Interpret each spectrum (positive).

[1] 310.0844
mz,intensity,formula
140.071,287,C7H10NO2+ (C6H6N2O2S lost)
143.027,95,C5H7N2OS+ (C8H9NO3 lost)
150.055,846,C8H8NO2+ (C5H8N2O2S lost)
171.022,427,C6H7N2O2S+ (C7H9NO2 lost)
184.043,40,C8H10NO2S+ (C5H6N2O2 lost)
310.085,999,precursor
Annotation: C13H16N3O4S+; most likely C13H15N3O4S as [M+H]+. No structure assigned. Retention time: 6.7 min.

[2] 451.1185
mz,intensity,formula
84.044,925,C4H6NO+
85.028,99,C4H5O2+
102.055,288,C4H8NO2+
130.050,184,C5H8NO3+
148.060,668,C5H10NO4+
156.029,87,C6H6NO4+
174.040,254,C6H8NO5+
192.050,44,C6H10NO6+
194.044,49,C9H8NO4+
212.055,108,C9H10NO5+
240.050,83,C10H10NO6+
241.082,97,C10H13N2O5+
249.050,109,
258.060,343,C10H12NO7+ (C6H11NO6 lost)
259.092,82,C10H15N2O6+ (C6H8O7 lost)
276.071,999,C10H14NO8+ (C6H9NO5 lost)
285.072,122,C11H13N2O7+ (C5H10O6 lost)
304.066,252,C11H14NO9+ (C5H9NO4 lost)
305.077,79,C14H13N2O6+ (C2H10O7 lost)
323.087,98,C14H15N2O7+ (C2H8O6 lost)
333.072,51,C15H13N2O7+ (CH10O6 lost)
351.082,168,C15H15N2O8+ (CH8O5 lost)
369.093,94,C15H17N2O9+ (CH6O4 lost)
397.086,65,C16H17N2O10+ (3 H2O lost)
Annotation: C16H23N2O13+; most likely C16H22N2O13 as [M+H]+. No structure assigned. Retention time: 6.7 min.
Chance of each structure for C16H22N2O13 [M+H]+: beta-citryl-Glu-Glu, O=C(O)CCC(NC(=O)C(CCC(=O)O)NC(=O)C(O)(CC(=O)O)CC(=O)O)C(=O)O, p=21% | O=C(O)CCC(NC(=O)C(CCC(=O)O)NC(=O)CC(O)(CC(=O)O)C(=O)O)C(=O)O (in silico), p=5% | none of these, p=74%

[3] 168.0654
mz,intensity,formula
98.060,67,C5H8NO+ (C3H2O2 lost)
108.044,999,C6H6NO+ (C2H4O2 lost)
116.966,49,
122.060,116,C7H8NO+ (CH2O2 lost)
126.055,89,C6H8NO2+ (C2H2O lost)
140.071,199,C7H10NO2+ (CO lost)
150.055,159,C8H8NO2+ (H2O lost)
168.065,318,precursor
Annotation: The ion is C8H10NO3+. Retention time: 6.7 min.

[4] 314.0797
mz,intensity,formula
69.070,23,C5H9+
78.001,10,CH4NOS+
99.026,23,C5H7S+
127.021,10,C6H7OS+ (C6H9N3O4 lost)
138.055,33,C7H8NO2+ (C5H8N2O3S lost)
140.053,14,C7H10NS+ (C5H6N2O5 lost)
140.071,84,C7H10NO2+ (C5H6N2O3S lost)
155.027,15,C6H7N2OS+ (C6H9NO4 lost)
166.032,10,C8H8NOS+ (C4H8N2O4 lost)
170.027,236,C7H8NO2S+ (C5H8N2O3 lost)
175.017,22,C5H7N2O3S+ (C7H9NO2 lost)
183.059,32,C8H11N2OS+ (C4H5NO4 lost)
199.054,29,C8H11N2O2S+ (C4H5NO3 lost)
201.033,29,C7H9N2O3S+ (C5H7NO2 lost)
211.054,154,C9H11N2O2S+ (C3H5NO3 lost)
239.048,42,C10H11N2O3S+ (C2H5NO2 lost)
257.059,25,C10H13N2O4S+ (C2H3NO lost)
268.074,21,C11H14N3O3S+ (CH2O2 lost)
286.086,11,C11H16N3O4S+ (CO lost)
296.070,18,C12H14N3O4S+ (H2O lost)
314.080,999,precursor
Annotation: The ion is C12H16N3O5S+. Retention time: 6.7 min.

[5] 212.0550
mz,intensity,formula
56.050,998,C3H6N+ (C6H4O5 lost)
98.060,48,C5H8NO+ (C4H2O4 lost)
129.018,140,C5H5O4+ (C4H5NO lost)
166.050,999,C8H8NO3+ (CH2O2 lost)
184.060,165,C8H10NO4+ (CO lost)
194.045,41,C9H8NO4+ (H2O lost)
212.055,227,precursor
Annotation: The ion is C9H10NO5+. Retention time: 6.7 min.

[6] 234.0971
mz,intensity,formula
69.034,111,C4H5O+ (C5H11NO5 lost)
84.044,245,C4H6NO+ (C5H10O5 lost)
86.060,76,C4H8NO+ (C5H8O5 lost)
87.044,166,C4H7O2+ (C5H9NO4 lost)
88.022,62,
102.055,315,C4H8NO2+ (C5H8O4 lost)
104.071,51,C4H10NO2+ (C5H6O4 lost)
109.028,65,C6H5O2+ (C3H11NO4 lost)
113.060,178,C6H9O2+ (C3H7NO4 lost)
116.848,42,
122.027,70,
130.050,999,C5H8NO3+ (C4H8O3 lost)
148.060,782,C5H10NO4+ (C4H6O2 lost)
152.071,166,C8H10NO2+ (CH6O4 lost)
162.103,383,
170.082,87,C8H12NO3+ (CH2O2 + H2O lost)
188.092,105,C8H14NO4+ (CH2O2 lost)
198.077,165,C9H12NO4+ (2 H2O lost)
206.092,50,
216.088,89,
234.099,159,precursor
Annotation: C9H16NO6+; most likely C9H15NO6 as [M+H]+. No structure assigned. Retention time: 6.7 min.
Chance of each structure for C9H15NO6 [M+H]+: 2-(4-hydroxybutanoylamino)pentanedioic acid, O=C(O)CCC(NC(=O)CCCO)C(=O)O, p=15% | 2-(3-hydroxybutanoylamino)pentanedioic acid, CC(O)CC(=O)NC(CCC(=O)O)C(=O)O (in silico), p=5% | none of these, p=80%

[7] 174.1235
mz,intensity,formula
57.045,99,C2H5N2+ (C5H11NO2 lost)
71.060,99,C3H7N2+ (C4H9NO2 lost)
86.060,14,C4H8NO+ (C3H8N2O lost)
87.044,112,C4H7O2+ (C3H9N3 lost)
88.087,13,C3H10N3+ (C4H6O2 lost)
104.071,107,C4H10NO2+ (C3H6N2 lost)
125.071,21,C6H9N2O+ (CH7NO lost)
128.071,10,C6H10NO2+ (CH6N2 lost)
143.082,60,C6H11N2O2+ (CH5N lost)
151.055,7,
162.112,5,
174.124,999,precursor
Annotation: C7H16N3O2+; most likely C7H15N3O2 as [M+H]+. No structure assigned. Class: Carboxylic acids and derivatives. Retention time: 6.6 min.
Chance of each structure for C7H15N3O2 [M+H]+: CN=C(NC)NCCCC(=O)O (in silico), p=21% | none of these, p=79%

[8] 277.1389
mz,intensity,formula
86.060,453,C4H8NO+ (C7H13NO5 lost)
102.055,144,C4H8NO2+ (C7H13NO4 lost)
114.055,47,C5H8NO2+ (C6H13NO4 lost)
116.070,48,C5H10NO2+ (C6H11NO4 lost)
118.086,49,C5H12NO2+ (C6H9NO4 lost)
132.066,999,C5H10NO3+ (C6H11NO3 lost)
213.124,72,C10H17N2O3+ (CH2O2 + H2O lost)
231.134,209,C10H19N2O4+ (CH2O2 lost)
259.129,103,C11H19N2O5+ (H2O lost)
277.140,232,precursor
Annotation: C11H21N2O6+; most likely C11H20N2O6 as [M+H]+. No structure assigned. Class: Carboxylic acids and derivatives. Retention time: 6.8 min.

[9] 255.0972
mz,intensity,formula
81.033,57,C5H5O+ (C6H10N2O4 lost)
84.044,903,C4H6NO+ (C7H9NO4 lost)
85.028,45,C4H5O2+ (C7H10N2O3 lost)
101.071,240,C4H9N2O+ (C7H6O4 lost)
109.028,287,C6H5O2+ (C5H10N2O3 lost)
126.055,999,C6H8NO2+ (C5H7NO3 lost)
127.039,202,C6H7O3+ (C5H8N2O2 lost)
129.066,52,C5H9N2O2+ (C6H6O3 lost)
130.050,324,C5H8NO3+ (C6H7NO2 lost)
144.065,259,C6H10NO3+ (C5H5NO2 lost)
164.071,241,C9H10NO2+ (C2H5NO3 lost)
174.055,50,C10H8NO2+ (CH7NO3 lost)
182.081,53,C9H12NO3+ (C2H3NO2 lost)
192.065,155,C10H10NO3+ (CH5NO2 lost)
209.092,78,C10H13N2O3+ (CH2O2 lost)
210.076,285,C10H12NO4+ (CH3NO lost)
220.060,57,C11H10NO4+ (H2O + NH3 lost)
238.071,68,C11H12NO5+ (NH3 lost)
255.097,277,precursor
Annotation: The ion is C11H15N2O5+. Retention time: 6.7 min.

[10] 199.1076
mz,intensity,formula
74.096,92,C4H12N+ (C5H3NO3 lost)
100.076,28,C5H10NO+ (C4H5NO2 lost)
135.092,28,C8H11N2+ (CH2O2 + H2O lost)
136.076,36,C8H10NO+ (CH5NO2 lost)
163.087,23,C9H11N2O+ (2 H2O lost)
164.071,98,C9H10NO2+ (H2O + NH3 lost)
171.088,63,
181.097,458,C9H13N2O2+ (H2O lost)
182.081,112,C9H12NO3+ (NH3 lost)
199.108,999,precursor
Annotation: The ion is C9H15N2O3+. Retention time: 6.7 min.

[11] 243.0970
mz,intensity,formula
84.081,21,C5H10N+ (C5H5NO5 lost)
86.060,22,C4H8NO+ (C6H7NO4 lost)
103.032,23,
110.035,40,
111.063,21,
128.045,215,
133.076,28,C8H9N2+ (C2H6O5 lost)
137.071,36,C7H9N2O+ (C3H6O4 lost)
145.076,52,C9H9N2+ (CH6O5 lost)
147.055,28,C8H7N2O+ (C2H8O4 lost)
161.071,120,C9H9N2O+ (CH6O4 lost)
165.066,120,C8H9N2O2+ (C2H6O3 lost)
177.066,34,C9H9N2O2+ (CH6O3 lost)
179.081,177,C9H11N2O2+ (CH2O2 + H2O lost)
181.061,26,C8H9N2O3+ (C2H6O2 lost)
181.097,44,C9H13N2O2+ (CH2O3 lost)
189.066,250,C10H9N2O2+ (3 H2O lost)
197.093,44,C9H13N2O3+ (CH2O2 lost)
197.129,39,
207.076,485,C10H11N2O3+ (2 H2O lost)
225.087,490,C10H13N2O4+ (H2O lost)
243.098,999,precursor
Annotation: C10H15N2O5+; most likely C10H14N2O5 as [M+H]+. No structure assigned. Retention time: 6.7 min.

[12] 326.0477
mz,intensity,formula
88.040,29,C3H6NO2+
101.060,53,C5H9O2+
113.060,103,C6H9O2+
131.070,115,C6H11O3+ (C5H2NNaO6 lost)
156.076,20,
205.107,61,
234.079,46,
326.048,999,precursor
Annotation: The ion is C11H13NNaO9+. This ion alone may not settle the call. Retention time: 6.7 min.

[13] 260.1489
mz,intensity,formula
60.081,94,C3H10N+
85.028,336,C4H5O2+ (C8H17NO3 lost)
99.044,319,C5H7O2+ (C7H15NO3 lost)
117.055,67,C5H9O3+ (C7H13NO2 lost)
144.102,31,C7H14NO2+ (C5H8O3 lost)
146.027,35,
147.031,31,
201.076,155,C9H13O5+ (C3H9N lost)
214.073,30,
260.149,999,precursor
Annotation: Lipid: CAR 5:1;O (C12H21NO5, [M+H]+). Retention time: 6.7 min.

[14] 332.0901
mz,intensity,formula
69.070,47,C5H9+
138.055,46,C7H8NO2+ (C5H10N2O4S lost)
140.071,179,C7H10NO2+ (C5H8N2O4S lost)
145.061,60,C5H9N2O3+ (C7H9NO3S lost)
170.027,340,C7H8NO2S+ (C5H10N2O4 lost)
183.087,87,
201.033,68,C7H9N2O3S+ (C5H9NO3 lost)
211.053,413,C9H11N2O2S+ (C3H7NO4 lost)
239.048,58,C10H11N2O3S+ (C2H7NO3 lost)
257.059,50,C10H13N2O4S+ (C2H5NO2 lost)
296.070,58,C12H14N3O4S+ (2 H2O lost)
314.080,999,C12H16N3O5S+ (H2O lost)
Annotation: The ion is C12H18N3O6S+. This ion alone may not settle the call. Retention time: 6.7 min.

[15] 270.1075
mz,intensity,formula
125.071,118,C6H9N2O+ (C5H7NO4 lost)
153.066,141,C7H9N2O2+ (C4H7NO3 lost)
195.076,999,C9H11N2O3+ (C2H5NO2 lost)
206.092,100,C10H12N3O2+ (CH2O2 + H2O lost)
252.098,517,C11H14N3O4+ (H2O lost)
252.143,77,
270.106,213,precursor
Annotation: C11H16N3O5+; most likely C11H15N3O5 as [M+H]+. No structure assigned. Retention time: 6.7 min.
Chance of each structure for C11H15N3O5 [M+H]+: O=C(O)CNC(=O)CC1NC(=O)C2CCCN2C1=O (in silico), p=16% | none of these, p=84%

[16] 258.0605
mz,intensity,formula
56.050,184,C3H6N+
84.044,77,C4H6NO+ (C6H6O6 lost)
85.029,153,C4H5O2+ (C6H7NO5 lost)
138.019,49,C6H4NO3+ (C4H8O4 lost)
166.050,294,C8H8NO3+ (C2H4O4 lost)
174.040,117,C6H8NO5+ (C4H4O2 lost)
184.061,175,C8H10NO4+ (C2H2O3 lost)
194.045,367,C9H8NO4+ (CH2O2 + H2O lost)
212.055,999,C9H10NO5+ (CH2O2 lost)
222.040,88,C10H8NO5+ (2 H2O lost)
240.050,74,C10H10NO6+ (H2O lost)
Annotation: The ion is C10H12NO7+. Class: Carboxylic acids and derivatives. Retention time: 6.7 min.

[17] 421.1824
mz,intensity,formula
110.071,486,C5H8N3+
116.071,92,C5H10NO2+
262.130,131,
278.125,461,C12H16N5O3+ (C6H9NO3 lost)
306.119,999,C13H16N5O4+ (C5H9NO2 lost)
324.130,184,C13H18N5O5+ (C5H7NO lost)
421.183,888,precursor
Annotation: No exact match. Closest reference: Pglu-his-pro, O=C1CCC(C(=O)NC(Cc2cnc[nH]2)C(=O)N2CCCC2C(=O)O)N1 ([M+H]+ 364.1615), shifted by +57.0215 (+C2H3NO). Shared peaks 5, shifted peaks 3. Formula C18H24N6O6, [M+H]+. Treat the relationship as a lead only. Retention time: 6.8 min.

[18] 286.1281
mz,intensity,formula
60.081,93,C3H10N+
85.028,618,C4H5O2+
125.023,247,C6H5O3+ (C7H15NO3 lost)
143.034,39,C6H7O4+ (C7H13NO2 lost)
144.102,49,C7H14NO2+ (C6H6O4 lost)
209.044,734,C10H9O5+ (C3H11NO lost)
227.055,329,C10H11O6+ (C3H9N lost)
286.128,999,precursor
Annotation: The ion is C13H20NO6+. Retention time: 6.8 min.

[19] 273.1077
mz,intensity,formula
84.044,714,C4H6NO+ (C7H11NO5 lost)
84.081,104,C5H10N+ (C6H7NO6 lost)
85.028,76,C4H5O2+ (C7H12N2O4 lost)
101.071,135,C4H9N2O+ (C7H8O5 lost)
109.028,166,C6H5O2+ (C5H12N2O4 lost)
126.055,664,C6H8NO2+ (C5H9NO4 lost)
127.039,76,C6H7O3+ (C5H10N2O3 lost)
129.066,112,C5H9N2O2+ (C6H8O4 lost)
130.050,456,C5H8NO3+ (C6H9NO3 lost)
144.065,435,C6H10NO3+ (C5H7NO3 lost)
147.076,73,C5H11N2O3+ (C6H6O3 lost)
164.071,84,C9H10NO2+ (C2H7NO4 lost)
192.066,185,C10H10NO3+ (CH7NO3 lost)
194.081,50,C10H12NO3+ (CH5NO3 lost)
195.076,77,C9H11N2O3+ (C2H6O3 lost)
209.092,137,C10H13N2O3+ (CH2O2 + H2O lost)
209.128,83,
210.076,441,C10H12NO4+ (CH5NO2 lost)
214.070,43,C9H12NO5+ (C2H5NO lost)
220.061,69,C11H10NO4+ (2 H2O + NH3 lost)
227.102,117,C10H15N2O4+ (CH2O2 lost)
228.086,62,C10H14NO5+ (CH3NO lost)
237.087,105,C11H13N2O4+ (2 H2O lost)
238.071,205,C11H12NO5+ (H2O + NH3 lost)
255.097,999,C11H15N2O5+ (H2O lost)
255.135,47,
263.036,49,
273.108,78,precursor
Annotation: C11H17N2O6+; most likely C11H16N2O6 as [M+H]+. No structure assigned. Retention time: 6.7 min.

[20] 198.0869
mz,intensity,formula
69.034,22,C4H5O+ (C4H7N3O2 lost)
110.060,58,C6H8NO+ (C2H4N2O2 lost)
124.076,24,C7H10NO+ (CH2N2O2 lost)
127.076,22,C7H11O2+ (CHN3O lost)
128.071,28,C6H10NO2+ (C2H2N2O lost)
138.055,70,C7H8NO2+ (CH4N2O lost)
138.067,124,C6H8N3O+ (C2H4O2 lost)
152.071,99,
152.082,483,C7H10N3O+ (CH2O2 lost)
162.067,33,C8H8N3O+ (2 H2O lost)
170.082,37,
174.985,69,
180.065,46,
180.078,198,
198.088,999,precursor
Annotation: C8H12N3O3+; most likely C8H11N3O3 as [M+H]+. No structure assigned. Retention time: 6.6 min.
Chance of each structure for C8H11N3O3 [M+H]+: 3-(2-amino-4-methyl-6-oxo-1H-pyrimidin-5-yl)propanoic acid, Cc1nc(N)[nH]c(=O)c1CCC(=O)O, p=44% | 3-(3-methoxy-5-methyl-1,2,4-triazin-6-yl)propanoic acid, COc1nnc(CCC(=O)O)c(C)n1, p=3% | none of these, p=53%

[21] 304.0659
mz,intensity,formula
84.045,50,C4H6NO+
85.028,51,C4H5O2+
92.080,56,
166.050,57,C8H8NO3+ (C3H6O6 lost)
174.040,117,C6H8NO5+ (C5H6O4 lost)
194.045,179,C9H8NO4+ (C2H6O5 lost)
212.055,999,C9H10NO5+ (C2H4O4 lost)
212.076,48,
222.040,85,C10H8NO5+ (CH6O4 lost)
240.050,493,C10H10NO6+ (CH2O2 + H2O lost)
258.060,437,C10H12NO7+ (CH2O2 lost)
Annotation: The ion is C11H14NO9+. Retention time: 6.7 min.

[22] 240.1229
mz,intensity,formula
56.050,119,
58.066,41,C3H8N+ (C9H10O4 lost)
76.076,107,C3H10NO+ (C9H8O3 lost)
84.044,117,
85.028,44,
95.060,47,
121.065,46,C8H9O+ (C4H9NO3 lost)
123.044,105,C7H7O2+ (C5H11NO2 lost)
129.066,41,
136.076,95,C8H10NO+ (C4H8O3 lost)
147.044,70,C9H7O2+ (C3H11NO2 lost)
154.086,75,
165.054,245,C9H9O3+ (C3H9NO lost)
166.050,136,
176.035,48,
176.107,302,C11H14NO+ (CH2O2 + H2O lost)
180.066,49,
184.060,50,
194.045,293,
194.118,999,C11H16NO2+ (CH2O2 lost)
212.055,81,
222.076,46,
222.113,116,C12H16NO3+ (H2O lost)
240.122,699,precursor
Annotation: Level 3: C12H17NO4 | [M+H]+ | CC(O)CNC(Cc1ccc(O)cc1)C(=O)O or isomer. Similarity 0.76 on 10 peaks. Retention time: 6.8 min.

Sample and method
Organism or sample type: Homo sapiens
Method: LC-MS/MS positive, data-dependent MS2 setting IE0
Material: meconium
Study: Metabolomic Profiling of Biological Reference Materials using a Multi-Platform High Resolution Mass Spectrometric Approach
Keywords: Metabolomics, Biofluid
